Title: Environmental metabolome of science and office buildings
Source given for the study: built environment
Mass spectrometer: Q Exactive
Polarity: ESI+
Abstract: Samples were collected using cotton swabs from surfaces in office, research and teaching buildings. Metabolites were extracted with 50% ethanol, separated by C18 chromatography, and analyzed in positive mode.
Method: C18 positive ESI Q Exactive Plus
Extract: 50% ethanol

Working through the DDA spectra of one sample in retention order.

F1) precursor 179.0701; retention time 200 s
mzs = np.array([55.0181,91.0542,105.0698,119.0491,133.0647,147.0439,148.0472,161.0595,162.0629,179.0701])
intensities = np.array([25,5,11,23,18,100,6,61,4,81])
ann = ["C3H3O+ (C7H8O2 lost)","C7H7+ benzyl/tropylium","C8H9+ (C2H2O3 lost)","C8H7O+ (C2H4O2 lost)","C9H9O+ (CH2O2 lost)","C9H7O2+ coumaroyl acylium","","C10H9O2+ (H2O lost)","","C10H11O3+ (precursor)"]
Annotation: [M+H]+ of Coniferyl aldehyde (C10H10O3); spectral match. COc1cc(C=CC=O)ccc1O A positional isomer or stereoisomer could give the same spectrum.

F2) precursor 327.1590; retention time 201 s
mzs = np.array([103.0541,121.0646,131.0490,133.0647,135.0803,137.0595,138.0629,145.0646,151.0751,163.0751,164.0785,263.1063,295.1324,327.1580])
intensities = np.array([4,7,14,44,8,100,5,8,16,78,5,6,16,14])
ann = ["C8H7+","C8H9O+","C9H7O+ (C11H16O3 lost)","C9H9O+ (C11H14O3 lost)","C9H11O+ (C11H12O3 lost)","C8H9O2+ (C12H14O2 lost)","","C10H9O+ (C10H14O3 lost)","C9H11O2+ (C11H12O2 lost)","C10H11O2+ (C10H12O2 lost)","","C18H15O2+ (C2H8O2 lost)","C19H19O3+ (CH4O lost)","C20H23O4+ (precursor)"]
Annotation: Composition C20H23O4+; not identified further. Confidence 1.00.

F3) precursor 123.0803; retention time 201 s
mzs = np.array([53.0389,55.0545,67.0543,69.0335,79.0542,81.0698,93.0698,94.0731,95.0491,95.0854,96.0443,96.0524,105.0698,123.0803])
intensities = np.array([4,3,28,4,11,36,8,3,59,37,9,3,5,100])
ann = ["C4H5+ (C4H6O lost)","C4H7+ (C4H4O lost)","C5H7+ (C3H4O lost)","C4H5O+ (C4H6 lost)","C6H7+ (C2H4O lost)","C6H9+ (C2H2O lost)","C7H9+ (CH2O lost)","","C6H7O+ (C2H4 lost)","C7H11+ (CO lost)","","","C8H9+ (H2O lost)","C8H11O+ (precursor)"]
Annotation: Composition C8H11O+; not identified further. Confidence 1.00.

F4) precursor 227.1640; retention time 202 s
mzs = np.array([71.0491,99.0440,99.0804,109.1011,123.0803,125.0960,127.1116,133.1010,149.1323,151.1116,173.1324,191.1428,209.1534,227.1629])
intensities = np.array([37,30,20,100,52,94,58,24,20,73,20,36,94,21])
ann = ["C4H7O+ (C9H16O2 lost)","C5H7O2+ (C8H16O lost)","C6H11O+ (C7H12O2 lost)","C8H13+ (C5H10O3 lost)","C8H11O+ (C5H12O2 lost)","","C8H15O+ (C5H8O2 lost)","C10H13+ (C3H10O3 lost)","","C10H15O+ (C3H8O2 lost)","","C13H19O+ (2 H2O lost)","C13H21O2+ (H2O lost)","C13H23O3+ (precursor)"]
Annotation: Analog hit: 3-hydroxy-4-decenoic acid | CCCCCC=CC(O)CC(=O)O | [M+H-H2O]+ | delta +58.0419 | +C3H6O. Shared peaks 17, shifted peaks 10. That gives C13H23O3+. The link is tentative.

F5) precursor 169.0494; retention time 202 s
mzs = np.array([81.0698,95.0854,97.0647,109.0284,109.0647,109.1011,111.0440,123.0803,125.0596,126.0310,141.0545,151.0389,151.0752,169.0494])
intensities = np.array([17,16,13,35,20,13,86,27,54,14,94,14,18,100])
ann = ["C6H9+ (C2O4 lost)","","C6H9O+ (C2O3 lost)","C6H5O2+ (C2H4O2 lost)","","","C6H7O2+ (C2H2O2 lost)","","C7H9O2+ (CO2 lost)","C6H6O3+•","C7H9O3+ (CO lost)","C8H7O3+ (H2O lost)","","C8H9O4+ (precursor)"]
Annotation: Composition C8H9O4+; not identified further. Confidence 1.00.

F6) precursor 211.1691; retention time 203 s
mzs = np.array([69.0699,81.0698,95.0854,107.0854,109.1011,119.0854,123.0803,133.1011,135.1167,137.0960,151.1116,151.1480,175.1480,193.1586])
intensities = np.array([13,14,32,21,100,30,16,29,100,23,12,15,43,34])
ann = ["C5H9+ (C8H14O2 lost)","C6H9+ (C7H14O2 lost)","C7H11+ (C6H12O2 lost)","C8H11+ (C5H12O2 lost)","C8H13+ (C5H10O2 lost)","","C8H11O+ (C5H12O lost)","C10H13+ (C3H10O2 lost)","C10H15+ (C3H8O2 lost)","C9H13O+ (C4H10O lost)","C10H15O+ (C3H8O lost)","C11H19+ (C2H4O2 lost)","C13H19+ (2 H2O lost)","C13H21O+ (H2O lost)"]
Annotation: Composition C13H23O2+; not identified further. Confidence 1.00.

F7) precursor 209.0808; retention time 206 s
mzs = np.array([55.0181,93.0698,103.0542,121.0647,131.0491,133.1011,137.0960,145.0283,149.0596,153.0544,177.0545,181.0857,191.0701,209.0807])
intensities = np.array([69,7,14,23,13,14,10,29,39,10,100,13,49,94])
ann = ["C3H3O+ (C8H10O3 lost)","C7H9+ (C4H4O4 lost)","C8H7+ (C3H6O4 lost)","C8H9O+ (C3H4O3 lost)","C9H7O+ (C2H6O3 lost)","","","C9H5O2+ (C2H8O2 lost)","C9H9O2+ (C2H4O2 lost)","C8H9O3+ (C3H4O lost)","C10H9O3+ (CH4O lost)","","C11H11O3+ (H2O lost)","C11H13O4+ (precursor)"]
Annotation: Level 3: C11H12O4 | [M+H]+ | Sinapaldehyde or isomer | COc1cc(C=CC=O)cc(OC)c1O. Class: Phenols.

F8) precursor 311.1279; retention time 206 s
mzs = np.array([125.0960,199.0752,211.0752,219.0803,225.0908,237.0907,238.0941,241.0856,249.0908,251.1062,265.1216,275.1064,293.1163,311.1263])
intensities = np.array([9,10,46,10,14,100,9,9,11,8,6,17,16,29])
ann = ["","C13H11O2+ (C6H8O2 lost)","C14H11O2+ (C5H8O2 lost)","C16H11O+ (C3H8O3 lost)","C15H13O2+ (C4H6O2 lost)","C16H13O2+ (C3H6O2 lost)","","C15H13O3+ (C4H6O lost)","C17H13O2+ (C2H6O2 lost)","C17H15O2+ (C2H4O2 lost)","C18H17O2+ (CH2O2 lost)","C19H15O2+ (2 H2O lost)","C19H17O3+ (H2O lost)","C19H19O4+ (precursor)"]
Annotation: Composition C19H19O4+; not identified further. Confidence 1.00.

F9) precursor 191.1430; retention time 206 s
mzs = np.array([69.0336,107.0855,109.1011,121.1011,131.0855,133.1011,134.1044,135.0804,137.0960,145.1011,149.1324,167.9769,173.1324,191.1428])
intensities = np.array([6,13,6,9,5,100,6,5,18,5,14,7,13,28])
ann = ["C4H5O+ (C9H14 lost)","C8H11+ (C5H8O lost)","C8H13+ (C5H6O lost)","C9H13+ (C4H6O lost)","C10H11+ (C3H8O lost)","C10H13+ (C3H6O lost)","","C9H11O+ (C4H8 lost)","C9H13O+ (C4H6 lost)","C11H13+ (C2H6O lost)","C11H17+ (C2H2O lost)","","C13H17+ (H2O lost)","C13H19O+ (precursor)"]
Annotation: Composition C13H19O+; not identified further. Confidence 1.00.

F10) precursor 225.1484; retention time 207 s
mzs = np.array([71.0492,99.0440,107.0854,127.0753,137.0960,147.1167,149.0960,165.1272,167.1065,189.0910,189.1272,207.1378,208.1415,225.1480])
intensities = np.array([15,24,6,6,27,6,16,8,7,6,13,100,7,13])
ann = ["C4H7O+ (C9H14O2 lost)","C5H7O2+ (C8H14O lost)","C8H11+ (C5H10O3 lost)","C7H11O2+ (C6H10O lost)","C9H13O+ (C4H8O2 lost)","C11H15+ (C2H6O3 lost)","C10H13O+ (C3H8O2 lost)","C11H17O+ (C2H4O2 lost)","C10H15O2+ (C3H6O lost)","","C13H17O+ (2 H2O lost)","C13H19O2+ (H2O lost)","","C13H21O3+ (precursor)"]
Annotation: Composition C13H21O3+; not identified further. Confidence 1.00.

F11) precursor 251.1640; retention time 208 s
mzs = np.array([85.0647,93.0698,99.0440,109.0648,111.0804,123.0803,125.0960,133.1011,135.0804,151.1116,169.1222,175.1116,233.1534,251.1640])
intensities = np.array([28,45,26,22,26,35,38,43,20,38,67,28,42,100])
ann = ["C5H9O+ (C10H14O2 lost)","C7H9+ (C8H14O3 lost)","C5H7O2+ (C10H16O lost)","C7H9O+ (C8H14O2 lost)","C7H11O+ (C8H12O2 lost)","C8H11O+ (C7H12O2 lost)","","C10H13+ (C5H10O3 lost)","C9H11O+ (C6H12O2 lost)","C10H15O+ (C5H8O2 lost)","C10H17O2+ (C5H6O lost)","C12H15O+ (C3H8O2 lost)","C15H21O2+ (H2O lost)","C15H23O3+ (precursor)"]
Annotation: Composition C15H23O3+; not identified further. Confidence 1.00.

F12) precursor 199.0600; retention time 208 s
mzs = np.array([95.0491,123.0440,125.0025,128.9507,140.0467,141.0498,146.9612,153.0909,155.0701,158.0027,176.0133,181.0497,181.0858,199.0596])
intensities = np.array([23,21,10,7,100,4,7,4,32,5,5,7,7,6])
ann = ["C6H7O+ (C3H4O4 lost)","C7H7O2+ (C2H4O3 lost)","","","C7H8O3+•","","","","C8H11O3+ (CO2 lost)","","","C9H9O4+ (H2O lost)","","C9H11O5+ (precursor)"]
Annotation: C9H11O5+; most likely C9H10O5 as [M+H]+. No structure assigned. Likely class: Benzene and substituted derivatives. Confidence 0.99.
Possible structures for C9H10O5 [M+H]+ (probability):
- Syringic acid, COc1cc(C(=O)O)cc(OC)c1O 30%
- 3-Hydroxy-4,5-dimethoxybenzoic acid, COc1cc(C(=O)O)cc(O)c1OC 24%
- other 46%

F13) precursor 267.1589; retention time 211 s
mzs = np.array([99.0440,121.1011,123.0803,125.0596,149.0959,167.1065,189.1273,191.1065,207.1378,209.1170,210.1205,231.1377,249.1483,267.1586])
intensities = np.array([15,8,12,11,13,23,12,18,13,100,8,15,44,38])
ann = ["C5H7O2+ (C10H16O2 lost)","C9H13+ (C6H10O4 lost)","C8H11O+ (C7H12O3 lost)","C7H9O2+ (C8H14O2 lost)","C10H13O+ (C5H10O3 lost)","C10H15O2+ (C5H8O2 lost)","C13H17O+ (C2H6O3 lost)","C12H15O2+ (C3H8O2 lost)","C13H19O2+ (C2H4O2 lost)","C12H17O3+ (C3H6O lost)","","C15H19O2+ (2 H2O lost)","C15H21O3+ (H2O lost)","C15H23O4+ (precursor)"]
Annotation: Composition C15H23O4+; not identified further. Confidence 1.00.

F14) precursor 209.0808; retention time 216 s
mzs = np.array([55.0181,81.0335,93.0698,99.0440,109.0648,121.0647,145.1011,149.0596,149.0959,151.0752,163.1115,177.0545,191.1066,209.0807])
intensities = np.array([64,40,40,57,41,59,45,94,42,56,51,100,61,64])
ann = ["C3H3O+ (C8H10O3 lost)","C5H5O+ (C6H8O3 lost)","C7H9+ (C4H4O4 lost)","C5H7O2+ (C6H6O2 lost)","C7H9O+ (C4H4O3 lost)","C8H9O+ (C3H4O3 lost)","","C9H9O2+ (C2H4O2 lost)","","C9H11O2+ (C2H2O2 lost)","","C10H9O3+ (CH4O lost)","","C11H13O4+ (precursor)"]
Annotation: Composition C11H13O4+; not identified further. Confidence 1.00.

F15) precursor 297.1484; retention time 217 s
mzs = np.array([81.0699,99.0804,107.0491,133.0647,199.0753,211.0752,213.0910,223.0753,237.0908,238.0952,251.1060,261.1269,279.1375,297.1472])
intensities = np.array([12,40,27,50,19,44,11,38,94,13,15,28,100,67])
ann = ["C6H9+","C6H11O+ (C13H10O2 lost)","C7H7O+ (C12H14O2 lost)","C9H9O+ (C10H12O2 lost)","C13H11O2+ (C6H10O lost)","C14H11O2+ (C5H10O lost)","C14H13O2+ (C5H8O lost)","C15H11O2+ (C4H10O lost)","C16H13O2+ (C3H8O lost)","","C17H15O2+ (C2H6O lost)","C19H17O+ (2 H2O lost)","C19H19O2+ (H2O lost)","C19H21O3+ (precursor)"]
Annotation: Composition C19H21O3+; not identified further. Confidence 1.00.

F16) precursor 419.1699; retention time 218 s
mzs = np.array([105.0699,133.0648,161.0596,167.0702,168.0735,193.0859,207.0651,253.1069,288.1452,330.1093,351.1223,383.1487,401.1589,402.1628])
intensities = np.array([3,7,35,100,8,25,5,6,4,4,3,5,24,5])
ann = ["","C9H9O+","C10H9O2+","C9H11O3+","","C11H13O3+","C11H11O4+","C13H17O5+ (C9H10O3 lost)","","","","C22H23O6+ (2 H2O lost)","C22H25O7+ (H2O lost)",""]
Annotation: Composition C22H27O8+; not identified further. Likely class: Furanoid lignans. Confidence 1.00.

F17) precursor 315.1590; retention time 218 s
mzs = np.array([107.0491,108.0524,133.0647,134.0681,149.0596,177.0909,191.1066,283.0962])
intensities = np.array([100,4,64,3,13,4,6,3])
ann = ["C7H7O+","","C9H9O+ (C10H14O3 lost)","","","","",""]
Annotation: Tentative: Platyphyllonol (C19H22O4, [M+H]+), O=C(CCc1ccc(O)cc1)CC(O)CCc1ccc(O)cc1, or a close isomer.

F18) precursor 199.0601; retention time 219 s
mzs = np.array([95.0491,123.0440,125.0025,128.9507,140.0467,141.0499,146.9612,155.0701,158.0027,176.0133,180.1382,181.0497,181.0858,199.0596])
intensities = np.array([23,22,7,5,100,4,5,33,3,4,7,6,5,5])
ann = ["C6H7O+ (C3H4O4 lost)","C7H7O2+ (C2H4O3 lost)","","","C7H8O3+•","","","C8H11O3+ (CO2 lost)","","","","C9H9O4+ (H2O lost)","","C9H11O5+ (precursor)"]
Annotation: C9H10O5, [M+H]+: Syringic acid or an isomer (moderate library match). COc1cc(C(=O)O)cc(OC)c1O. Class: Benzenoids / Benzene and substituted derivatives.

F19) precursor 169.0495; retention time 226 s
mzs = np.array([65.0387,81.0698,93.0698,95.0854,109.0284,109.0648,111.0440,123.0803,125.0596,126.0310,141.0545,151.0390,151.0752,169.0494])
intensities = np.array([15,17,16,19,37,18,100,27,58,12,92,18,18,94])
ann = ["C5H5+ (C3H4O4 lost)","C6H9+ (C2O4 lost)","","","C6H5O2+ (C2H4O2 lost)","","C6H7O2+ (C2H2O2 lost)","","C7H9O2+ (CO2 lost)","C6H6O3+•","C7H9O3+ (CO lost)","C8H7O3+ (H2O lost)","","C8H9O4+ (precursor)"]
Annotation: Composition C8H9O4+; not identified further. Confidence 1.00.

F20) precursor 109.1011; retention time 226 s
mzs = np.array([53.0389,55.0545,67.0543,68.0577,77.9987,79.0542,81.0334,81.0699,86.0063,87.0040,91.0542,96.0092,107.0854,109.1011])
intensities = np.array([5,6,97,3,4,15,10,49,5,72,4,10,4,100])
ann = ["C4H5+ (C4H8 lost)","C4H7+ (C4H6 lost)","C5H7+ (C3H6 lost)","","","C6H7+ (C2H6 lost)","","C6H9+ (C2H4 lost)","","","","","","C8H13+ (precursor)"]
Annotation: Composition C8H13+; not identified further. Confidence 1.00.
